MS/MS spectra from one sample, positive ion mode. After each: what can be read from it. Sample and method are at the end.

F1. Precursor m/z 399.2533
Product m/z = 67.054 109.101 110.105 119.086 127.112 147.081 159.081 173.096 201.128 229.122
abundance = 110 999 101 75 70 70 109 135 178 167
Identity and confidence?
The ion is C25H35O4+. tR 14.9 min.
Fragment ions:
m/z 67.054 C5H7+
m/z 109.101 C8H13+
m/z 119.086 C9H11+
m/z 127.112 C8H15O+
m/z 147.081 C10H11O+
m/z 159.081 C11H11O+
m/z 173.096 C12H13O+
m/z 201.128 C14H17O+
m/z 229.122 C15H17O2+

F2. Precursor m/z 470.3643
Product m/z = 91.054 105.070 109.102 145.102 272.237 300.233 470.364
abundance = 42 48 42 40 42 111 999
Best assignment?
The ion is C30H48NO3+. tR 13.3 min.
Fragment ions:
m/z 91.054 C7H7+
m/z 105.070 C8H9+
m/z 109.102 C8H13+
m/z 145.102 C11H13+
m/z 272.237 C19H30N+
m/z 300.233 C20H30NO+
m/z 470.364 C30H48NO3+ precursor
Ranked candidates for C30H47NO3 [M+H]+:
CC(C)C1CCC2(C)C3CCC45CCCC4C2(CCC2C4(C)CCC(O)C2(C)C(=O)O4)C1N5C3 0.14
CC(C)C1CCC2(C)C3CCC45CCCC4C2(CCC2C4(C)CCCC2(C)C(=O)O4)C1N5C3O (in silico) 0.06
something else 0.80

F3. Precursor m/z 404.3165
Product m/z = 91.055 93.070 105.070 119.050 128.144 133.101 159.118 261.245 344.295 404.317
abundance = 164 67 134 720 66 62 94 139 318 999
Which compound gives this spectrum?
The ion is C25H42NO3+. tR 12.8 min.
Fragment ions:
m/z 91.055 C7H7+
m/z 93.070 C7H9+
m/z 105.070 C8H9+
m/z 119.050 C8H7O+
m/z 128.144 C8H18N+
m/z 133.101 C10H13+
m/z 159.118 C12H15+
m/z 261.245 C18H31N+•
m/z 344.295 C23H38NO+
m/z 404.317 C25H42NO3+ precursor

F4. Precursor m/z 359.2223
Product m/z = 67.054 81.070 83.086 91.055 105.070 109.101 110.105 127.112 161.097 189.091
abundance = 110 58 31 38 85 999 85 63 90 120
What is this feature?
The ion is C22H31O4+. tR 13.1 min.
Fragment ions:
m/z 67.054 C5H7+
m/z 81.070 C6H9+
m/z 105.070 C8H9+
m/z 109.101 C8H13+
m/z 127.112 C8H15O+
m/z 161.097 C11H13O+
m/z 189.091 C12H13O2+

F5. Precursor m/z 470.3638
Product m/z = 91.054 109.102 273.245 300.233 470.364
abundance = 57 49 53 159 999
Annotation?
The ion is C30H48NO3+. tR 13.3 min.
Fragment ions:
m/z 91.054 C7H7+
m/z 109.102 C8H13+
m/z 273.245 C19H31N+•
m/z 300.233 C20H30NO+
m/z 470.364 C30H48NO3+ precursor

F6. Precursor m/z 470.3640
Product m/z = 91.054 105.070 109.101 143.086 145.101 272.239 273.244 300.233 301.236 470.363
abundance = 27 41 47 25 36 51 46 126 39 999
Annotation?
The ion is C30H48NO3+. tR 13.1 min.
Fragment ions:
m/z 91.054 C7H7+
m/z 105.070 C8H9+
m/z 109.101 C8H13+
m/z 143.086 C11H11+
m/z 145.101 C11H13+
m/z 272.239 C19H30N+
m/z 273.244 C16H33O3+
m/z 300.233 C20H30NO+
m/z 470.363 C30H48NO3+ precursor
Ranked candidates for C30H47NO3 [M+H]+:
CC(C)C1CCC2(C)C3CCC45CCCC4C2(CCC2C4(C)CCC(O)C2(C)C(=O)O4)C1N5C3 0.10
CC(C)C1CCC2(C)C3CCC45CCCC4C2(CCC2C4(C)CCCC2(C)C(=O)O4)C1N5C3O (in silico) 0.03
something else 0.87

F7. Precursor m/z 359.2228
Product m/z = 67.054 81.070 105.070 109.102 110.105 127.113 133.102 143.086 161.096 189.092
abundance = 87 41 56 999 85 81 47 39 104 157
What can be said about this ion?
The ion is C22H31O4+. tR 13.1 min.
Fragment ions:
m/z 67.054 C5H7+
m/z 81.070 C6H9+
m/z 105.070 C8H9+
m/z 109.102 C8H13+
m/z 127.113 C8H15O+
m/z 133.102 C10H13+
m/z 161.096 C11H13O+
m/z 189.092 C12H13O2+

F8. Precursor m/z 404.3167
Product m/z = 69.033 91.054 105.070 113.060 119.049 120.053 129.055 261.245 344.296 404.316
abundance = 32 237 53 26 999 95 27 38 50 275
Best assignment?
The ion is C25H42NO3+. tR 12.7 min.
Fragment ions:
m/z 91.054 C7H7+
m/z 105.070 C8H9+
m/z 119.049 C8H7O+
m/z 344.296 C23H38NO+
m/z 404.316 C25H42NO3+ precursor

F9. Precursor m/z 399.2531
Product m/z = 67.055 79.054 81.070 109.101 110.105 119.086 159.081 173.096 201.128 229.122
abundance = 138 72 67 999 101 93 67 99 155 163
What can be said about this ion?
The ion is C25H35O4+. tR 14.8 min.
Fragment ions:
m/z 67.055 C5H7+
m/z 79.054 C6H7+
m/z 81.070 C6H9+
m/z 109.101 C8H13+
m/z 119.086 C9H11+
m/z 159.081 C11H11O+
m/z 173.096 C12H13O+
m/z 201.128 C14H17O+
m/z 229.122 C15H17O2+

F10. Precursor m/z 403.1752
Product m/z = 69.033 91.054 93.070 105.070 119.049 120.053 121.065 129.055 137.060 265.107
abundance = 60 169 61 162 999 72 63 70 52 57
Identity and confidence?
Ion C22H27O7+, likely [M+H]+ of C22H26O7; structure open. tR 13.0 min.
Fragment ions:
m/z 69.033 C4H5O+
m/z 91.054 C7H7+
m/z 93.070 C7H9+
m/z 105.070 C8H9+
m/z 119.049 C8H7O+
m/z 121.065 C8H9O+
m/z 129.055 C6H9O3+
m/z 137.060 C8H9O2+
m/z 265.107 C14H17O5+
Ranked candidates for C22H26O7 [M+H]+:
Cc1ccc(C2OC3COC(c4ccc(CO)cc4)OC3C(C(O)CO)O2)cc1 (in silico) 0.06
Cc1ccc(C2OCC3OC(c4ccc(CO)cc4)OC(C(O)CO)C3O2)cc1 (in silico) 0.04
Cc1ccc(C(=O)OCC(O)C(O)C(O)C2COC(c3ccc(C)cc3)O2)cc1 (in silico) 0.04
something else 0.86

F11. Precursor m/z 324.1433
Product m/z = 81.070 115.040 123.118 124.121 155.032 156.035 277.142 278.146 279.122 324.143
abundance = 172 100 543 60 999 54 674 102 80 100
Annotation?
Ion C14H23NNaO6+, likely [M+Na]+ of C14H23NO6; structure open. tR 13.9 min.
Fragment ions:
m/z 81.070 C6H9+
m/z 115.040 C5H7O3+
m/z 123.118 C9H15+
m/z 155.032 C5H8NaO4+
m/z 279.122 C13H20NaO5+
m/z 324.143 C14H23NNaO6+ precursor

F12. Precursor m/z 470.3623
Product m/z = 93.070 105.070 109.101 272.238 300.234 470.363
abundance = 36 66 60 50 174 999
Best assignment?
The ion is C30H48NO3+. tR 13.2 min.
Fragment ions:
m/z 93.070 C7H9+
m/z 105.070 C8H9+
m/z 109.101 C8H13+
m/z 272.238 C19H30N+
m/z 300.234 C20H30NO+
m/z 470.363 C30H48NO3+ precursor
Ranked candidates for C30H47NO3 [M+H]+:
CC(C)C1CCC2(C)C3CCC45CCCC4C2(CCC2C4(C)CCC(O)C2(C)C(=O)O4)C1N5C3 0.14
CC(C)C1CCC2(C)C3CCC45CCCC4C2(CCC2C4(C)CCCC2(C)C(=O)O4)C1N5C3O (in silico) 0.06
something else 0.80

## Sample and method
Organism or sample type: Pseudo-nitzschia multistriata
Acquired on: Bruker Daltonics maXis series
Medium: artificial sea water
Material: cell pellet endo-metabolites
Study: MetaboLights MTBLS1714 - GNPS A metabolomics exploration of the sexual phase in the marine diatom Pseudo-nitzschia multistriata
Keywords: GNPS Metabolomics MetaboLights
